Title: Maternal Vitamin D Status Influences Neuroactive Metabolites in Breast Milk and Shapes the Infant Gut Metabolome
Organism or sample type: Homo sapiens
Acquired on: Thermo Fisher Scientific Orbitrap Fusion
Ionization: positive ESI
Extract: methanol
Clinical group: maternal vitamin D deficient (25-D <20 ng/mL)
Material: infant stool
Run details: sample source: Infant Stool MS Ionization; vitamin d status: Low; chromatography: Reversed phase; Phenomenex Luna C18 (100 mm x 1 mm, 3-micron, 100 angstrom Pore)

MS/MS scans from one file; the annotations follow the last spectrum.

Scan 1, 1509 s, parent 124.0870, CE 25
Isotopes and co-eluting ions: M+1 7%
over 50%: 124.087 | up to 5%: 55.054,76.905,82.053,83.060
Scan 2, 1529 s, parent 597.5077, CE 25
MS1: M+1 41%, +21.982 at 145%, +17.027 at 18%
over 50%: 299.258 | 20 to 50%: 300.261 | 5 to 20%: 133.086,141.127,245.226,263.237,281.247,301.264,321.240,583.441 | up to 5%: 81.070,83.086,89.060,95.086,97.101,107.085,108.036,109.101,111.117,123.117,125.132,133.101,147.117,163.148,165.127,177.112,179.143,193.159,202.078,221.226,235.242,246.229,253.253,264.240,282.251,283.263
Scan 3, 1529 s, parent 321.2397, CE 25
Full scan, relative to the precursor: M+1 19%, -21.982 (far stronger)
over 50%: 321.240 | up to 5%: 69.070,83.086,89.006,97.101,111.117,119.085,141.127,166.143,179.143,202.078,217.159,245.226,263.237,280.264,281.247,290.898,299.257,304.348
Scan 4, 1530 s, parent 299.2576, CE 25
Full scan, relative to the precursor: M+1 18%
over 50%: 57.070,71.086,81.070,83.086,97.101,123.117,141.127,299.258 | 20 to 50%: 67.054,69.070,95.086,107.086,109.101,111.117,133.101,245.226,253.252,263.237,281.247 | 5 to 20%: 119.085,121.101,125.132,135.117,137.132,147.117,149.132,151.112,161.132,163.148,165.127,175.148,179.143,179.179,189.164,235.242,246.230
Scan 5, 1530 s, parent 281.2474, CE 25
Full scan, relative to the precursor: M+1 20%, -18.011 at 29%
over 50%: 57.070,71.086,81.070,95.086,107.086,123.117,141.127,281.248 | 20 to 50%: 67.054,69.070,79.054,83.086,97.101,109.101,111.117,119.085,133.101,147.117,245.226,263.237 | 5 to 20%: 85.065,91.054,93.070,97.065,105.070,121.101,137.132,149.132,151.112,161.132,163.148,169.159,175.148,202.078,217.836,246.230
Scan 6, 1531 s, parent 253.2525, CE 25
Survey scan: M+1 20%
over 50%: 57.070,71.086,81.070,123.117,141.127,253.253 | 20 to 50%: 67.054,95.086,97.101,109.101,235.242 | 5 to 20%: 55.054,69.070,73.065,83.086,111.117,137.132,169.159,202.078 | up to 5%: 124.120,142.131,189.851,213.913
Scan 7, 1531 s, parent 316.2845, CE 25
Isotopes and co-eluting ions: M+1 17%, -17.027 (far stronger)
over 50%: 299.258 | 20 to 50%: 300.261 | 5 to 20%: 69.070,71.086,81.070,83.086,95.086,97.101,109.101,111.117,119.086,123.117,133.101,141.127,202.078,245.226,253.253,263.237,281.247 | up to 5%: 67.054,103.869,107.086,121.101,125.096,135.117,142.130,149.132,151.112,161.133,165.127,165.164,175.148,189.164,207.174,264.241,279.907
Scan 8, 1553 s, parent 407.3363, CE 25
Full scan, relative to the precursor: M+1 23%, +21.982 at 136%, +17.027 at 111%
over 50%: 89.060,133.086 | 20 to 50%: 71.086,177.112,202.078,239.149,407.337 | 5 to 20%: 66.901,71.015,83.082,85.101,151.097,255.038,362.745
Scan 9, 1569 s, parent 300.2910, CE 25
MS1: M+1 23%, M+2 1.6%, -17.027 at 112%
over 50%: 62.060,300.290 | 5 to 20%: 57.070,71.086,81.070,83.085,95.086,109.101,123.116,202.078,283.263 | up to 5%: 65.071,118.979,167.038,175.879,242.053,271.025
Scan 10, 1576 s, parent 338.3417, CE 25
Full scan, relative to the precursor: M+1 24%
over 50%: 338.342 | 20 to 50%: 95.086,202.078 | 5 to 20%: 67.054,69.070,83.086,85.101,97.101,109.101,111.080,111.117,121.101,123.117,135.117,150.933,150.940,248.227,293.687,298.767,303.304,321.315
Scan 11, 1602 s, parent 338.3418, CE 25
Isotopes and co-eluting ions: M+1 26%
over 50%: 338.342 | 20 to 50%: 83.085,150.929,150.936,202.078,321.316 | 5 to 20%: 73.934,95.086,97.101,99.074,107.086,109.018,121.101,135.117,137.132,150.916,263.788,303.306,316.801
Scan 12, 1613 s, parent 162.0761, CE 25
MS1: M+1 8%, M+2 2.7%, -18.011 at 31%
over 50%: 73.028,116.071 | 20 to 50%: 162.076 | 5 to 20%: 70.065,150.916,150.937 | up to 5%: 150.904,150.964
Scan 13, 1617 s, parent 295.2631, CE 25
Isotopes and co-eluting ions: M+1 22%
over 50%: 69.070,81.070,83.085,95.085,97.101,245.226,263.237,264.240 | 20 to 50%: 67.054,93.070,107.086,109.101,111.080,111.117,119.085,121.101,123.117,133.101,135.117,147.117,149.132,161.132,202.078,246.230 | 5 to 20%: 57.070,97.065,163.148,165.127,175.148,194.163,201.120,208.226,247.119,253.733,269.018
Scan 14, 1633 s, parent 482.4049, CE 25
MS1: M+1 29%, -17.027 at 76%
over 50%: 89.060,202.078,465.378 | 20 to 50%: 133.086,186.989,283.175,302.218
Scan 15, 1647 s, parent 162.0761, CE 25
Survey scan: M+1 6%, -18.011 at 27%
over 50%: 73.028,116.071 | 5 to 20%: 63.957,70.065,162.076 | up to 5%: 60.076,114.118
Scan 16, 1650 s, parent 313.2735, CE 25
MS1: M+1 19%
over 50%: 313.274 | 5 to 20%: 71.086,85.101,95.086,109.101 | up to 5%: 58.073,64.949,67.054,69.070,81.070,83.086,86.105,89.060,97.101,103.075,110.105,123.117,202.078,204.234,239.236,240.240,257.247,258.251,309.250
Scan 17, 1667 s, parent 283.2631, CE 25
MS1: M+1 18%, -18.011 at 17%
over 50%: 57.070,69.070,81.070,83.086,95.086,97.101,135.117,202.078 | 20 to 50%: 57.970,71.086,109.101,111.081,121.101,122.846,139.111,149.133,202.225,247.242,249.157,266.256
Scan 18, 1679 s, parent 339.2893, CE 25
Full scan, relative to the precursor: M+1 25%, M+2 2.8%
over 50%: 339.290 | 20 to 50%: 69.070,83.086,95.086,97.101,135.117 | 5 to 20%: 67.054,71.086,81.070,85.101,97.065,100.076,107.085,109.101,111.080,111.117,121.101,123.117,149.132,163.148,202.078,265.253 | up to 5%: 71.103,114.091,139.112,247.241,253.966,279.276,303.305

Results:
1 (124.0870): Ion formula C6H10N3+; adduct and structure open.
Assigned peaks: 124.087 = precursor | 83.060 = C4H7N2+ (loss of C2H3N) | 55.054 = C4H7+ (loss of C2H3N3)
2 (597.5077): Ion formula C36H69O6+; adduct and structure open. Class: Fatty Acyls.
Assigned peaks: 299.258 = C18H35O3+ | 281.247 = C18H33O2+ | 263.237 = C18H31O+ | 253.253 = C17H33O+ | 245.226 = C18H29+ | 141.127 = C9H17O+ | 111.117 = C8H15+ | 97.101 = C7H13+
3 (321.2397): Ion formula C18H34NaO3+; adduct and structure open. Another ion of the same compound would help confirm this.
Assigned peaks: 321.240 = precursor | 281.247 = C18H33O2+ (loss of HNaO) | 263.237 = C18H31O+ (loss of H3NaO2) | 245.226 = C18H29+ (loss of H5NaO3) | 179.143 = C12H19O+ | 141.127 = C9H17O+ | 119.085 = C9H11+ | 111.117 = C8H15+ | 97.101 = C7H13+ | 83.086 = C6H11+ | 69.070 = C5H9+
4 (299.2576): Ion formula C18H35O3+; adduct and structure open. Class: Fatty Acyls. May be an in-source fragment of 7.
Assigned peaks: 299.258 = precursor | 281.247 = C18H33O2+ (loss of H2O) | 263.237 = C18H31O+ (loss of 2 H2O) | 253.252 = C17H33O+ (loss of CH2O2) | 245.226 = C18H29+ (loss of 3 H2O) | 235.242 = C17H31+ (loss of CH2O2 + H2O) | 179.179 = C13H23+ | 163.148 = C12H19+ | 161.132 = C12H17+ | 151.112 = C10H15O+ | 149.132 = C11H17+ | 147.117 = C11H15+ | 141.127 = C9H17O+ | 137.132 = C10H17+ | 135.117 = C10H15+ | 133.101 = C10H13+ | 125.132 = C9H17+ | 123.117 = C9H15+ | 121.101 = C9H13+ | 119.085 = C9H11+ | 111.117 = C8H15+ | 109.101 = C8H13+ | 107.086 = C8H11+ | 97.101 = C7H13+ | 95.086 = C7H11+ | 83.086 = C6H11+ | 81.070 = C6H9+ | 71.086 = C5H11+ | 69.070 = C5H9+ | 67.054 = C5H7+ | 57.070 = C4H9+
5 (281.2474): Ion formula C18H33O2+; adduct and structure open. Class: Fatty Acyls. Co-elutes with 4, which gives this ion as a fragment: possibly formed in the source.
Assigned peaks: 281.248 = precursor | 263.237 = C18H31O+ (loss of H2O) | 245.226 = C18H29+ (loss of 2 H2O) | 169.159 = C11H21O+ | 163.148 = C12H19+ | 151.112 = C10H15O+ | 149.132 = C11H17+ | 147.117 = C11H15+ | 141.127 = C9H17O+ | 137.132 = C10H17+ | 133.101 = C10H13+ | 123.117 = C9H15+ | 121.101 = C9H13+ | 119.085 = C9H11+ | 111.117 = C8H15+ | 109.101 = C8H13+ | 107.086 = C8H11+ | 105.070 = C8H9+ | 97.101 = C7H13+ | 97.065 = C6H9O+ | 95.086 = C7H11+ | 93.070 = C7H9+ | 91.054 = C7H7+ | 85.065 = C5H9O+ | 83.086 = C6H11+ | 81.070 = C6H9+ | 79.054 = C6H7+ | 71.086 = C5H11+ | 69.070 = C5H9+ | 67.054 = C5H7+ | 57.070 = C4H9+
6 (253.2525): Ion formula C17H33O+; adduct and structure open. Class: Fatty Acyls. Co-elutes with 4, which gives this ion as a fragment: possibly formed in the source.
Assigned peaks: 253.253 = precursor | 235.242 = C17H31+ (loss of H2O) | 169.159 = C11H21O+ (loss of C6H12) | 141.127 = C9H17O+ | 137.132 = C10H17+ | 123.117 = C9H15+ | 111.117 = C8H15+ | 109.101 = C8H13+ | 97.101 = C7H13+ | 95.086 = C7H11+ | 83.086 = C6H11+ | 81.070 = C6H9+ | 73.065 = C4H9O+ | 71.086 = C5H11+ | 69.070 = C5H9+ | 67.054 = C5H7+ | 57.070 = C4H9+ | 55.054 = C4H7+
7 (316.2845): Ion formula C18H38NO3+; adduct and structure open. Class: Fatty Acyls.
Assigned peaks: 299.258 = C18H35O3+ (loss of NH3) | 281.247 = C18H33O2+ (loss of H2O + NH3) | 263.237 = C18H31O+ (loss of 2 H2O + NH3) | 253.253 = C17H33O+ (loss of CH5NO2) | 245.226 = C18H29+ (loss of H9NO3) | 161.133 = C12H17+ | 141.127 = C9H17O+ | 133.101 = C10H13+ | 123.117 = C9H15+ | 119.086 = C9H11+ | 111.117 = C8H15+ | 109.101 = C8H13+ | 107.086 = C8H11+ | 97.101 = C7H13+ | 95.086 = C7H11+ | 83.086 = C6H11+ | 81.070 = C6H9+ | 71.086 = C5H11+ | 69.070 = C5H9+
8 (407.3363): Ion formula C22H47O6+; adduct and structure open. Class: Organooxygen compounds.
Assigned peaks: 407.337 = precursor | 239.149 = C10H23O6+ | 151.097 = C6H15O4+ | 85.101 = C6H13+ | 71.086 = C5H11+
9 (300.2910): C18H37NO2, seen as [M+H]+. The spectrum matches Palmitoylethanolamide, CCCCCCCCCCCCCCCC(=O)NCCO (MSI level 2). Chain, branch and double-bond positions are not determined. (Organic acids and derivatives > Carboximidic acids and derivatives).
Assigned peaks: 300.290 = precursor | 283.263 = C18H35O2+ (loss of NH3) | 123.116 = C9H15+ | 109.101 = C8H13+ | 95.086 = C7H11+ | 83.085 = C6H11+ | 81.070 = C6H9+ | 71.086 = C5H11+ | 62.060 = C2H8NO+ | 57.070 = C4H9+
10 (338.3417): Ion formula C22H44NO+; adduct and structure open. Class: Fatty Acyls.
Assigned peaks: 338.342 = precursor | 321.315 = C22H41O+ (loss of NH3) | 303.304 = C22H39+ (loss of H2O + NH3) | 135.117 = C10H15+ | 123.117 = C9H15+ | 121.101 = C9H13+ | 111.117 = C8H15+ | 111.080 = C7H11O+ | 109.101 = C8H13+ | 97.101 = C7H13+ | 95.086 = C7H11+ | 85.101 = C6H13+ | 83.086 = C6H11+ | 69.070 = C5H9+ | 67.054 = C5H7+
11 (338.3418): Ion formula C22H44NO+; adduct and structure open.
Assigned peaks: 338.342 = precursor | 321.316 = C22H41O+ (loss of NH3) | 303.306 = C22H39+ (loss of H2O + NH3) | 137.132 = C10H17+ | 135.117 = C10H15+ | 121.101 = C9H13+ | 107.086 = C8H11+ | 97.101 = C7H13+ | 95.086 = C7H11+ | 83.085 = C6H11+
12 (162.0761): Ion formula C6H12NO4+; adduct and structure open.
Assigned peaks: 162.076 = precursor | 116.071 = C5H10NO2+ (loss of CH2O2) | 73.028 = C3H5O2+ (loss of C3H7NO2) | 70.065 = C4H8N+ (loss of C2H4O4)
13 (295.2631): Ion formula C19H35O2+; adduct and structure open. Class: Fatty Acyls.
Assigned peaks: 263.237 = C18H31O+ (loss of CH4O) | 245.226 = C18H29+ (loss of CH6O2) | 165.127 = C11H17O+ | 163.148 = C12H19+ | 161.132 = C12H17+ | 149.132 = C11H17+ | 147.117 = C11H15+ | 135.117 = C10H15+ | 133.101 = C10H13+ | 123.117 = C9H15+ | 121.101 = C9H13+ | 119.085 = C9H11+ | 111.117 = C8H15+ | 111.080 = C7H11O+ | 109.101 = C8H13+ | 107.086 = C8H11+ | 97.101 = C7H13+ | 97.065 = C6H9O+ | 95.085 = C7H11+ | 93.070 = C7H9+ | 83.085 = C6H11+ | 81.070 = C6H9+ | 69.070 = C5H9+ | 67.054 = C5H7+ | 57.070 = C4H9+
14 (482.4049): Ion C25H56NO7+, likely [M+NH4]+ of C25H52O7; structure open.
Structure candidates for C25H52O7 [M+NH4]+, most likely first: 0.17 CCCCCCCCCCCCCOCCOCCOCCOCCOCCOCCO | 0.06 CCCCCCCCCCCC(C)OCCOCCOCCOCCOCCOCCO (in silico) | 0.77 something else
Assigned peaks: 465.378 = C25H53O7+ (loss of NH3) | 283.175 = C12H27O7+
15 (162.0761): Ion formula C6H12NO4+; adduct and structure open.
Assigned peaks: 162.076 = precursor | 116.071 = C5H10NO2+ (loss of CH2O2) | 73.028 = C3H5O2+ (loss of C3H7NO2) | 70.065 = C4H8N+ (loss of C2H4O4)
16 (313.2735): Ion formula C19H37O3+; adduct and structure open. Class: Glycerolipids.
Assigned peaks: 313.274 = precursor | 257.247 = C16H33O2+ (loss of C3H4O) | 239.236 = C16H31O+ (loss of C3H6O2) | 123.117 = C9H15+ | 109.101 = C8H13+ | 103.075 = C5H11O2+ | 97.101 = C7H13+ | 95.086 = C7H11+ | 85.101 = C6H13+ | 83.086 = C6H11+ | 81.070 = C6H9+ | 71.086 = C5H11+ | 69.070 = C5H9+ | 67.054 = C5H7+
17 (283.2631): Ion C18H35O2+, likely [M+H]+ of C18H34O2; structure open. Class: Fatty Acyls.
Assigned peaks: 247.242 = C18H31+ (loss of 2 H2O) | 149.133 = C11H17+ | 139.111 = C9H15O+ | 135.117 = C10H15+ | 121.101 = C9H13+ | 111.081 = C7H11O+ | 109.101 = C8H13+ | 97.101 = C7H13+ | 95.086 = C7H11+ | 83.086 = C6H11+ | 81.070 = C6H9+ | 71.086 = C5H11+ | 69.070 = C5H9+ | 57.070 = C4H9+
18 (339.2893): Ion formula C21H39O3+; adduct and structure open. Class: Glycerolipids.
Assigned peaks: 339.290 = precursor | 265.253 = C18H33O+ (loss of C3H6O2) | 247.241 = C18H31+ (loss of C3H8O3) | 163.148 = C12H19+ | 149.132 = C11H17+ | 139.112 = C9H15O+ | 135.117 = C10H15+ | 123.117 = C9H15+ | 121.101 = C9H13+ | 111.117 = C8H15+ | 111.080 = C7H11O+ | 109.101 = C8H13+ | 107.085 = C8H11+ | 97.101 = C7H13+ | 97.065 = C6H9O+ | 95.086 = C7H11+ | 85.101 = C6H13+ | 83.086 = C6H11+ | 81.070 = C6H9+ | 71.086 = C5H11+ | 69.070 = C5H9+ | 67.054 = C5H7+
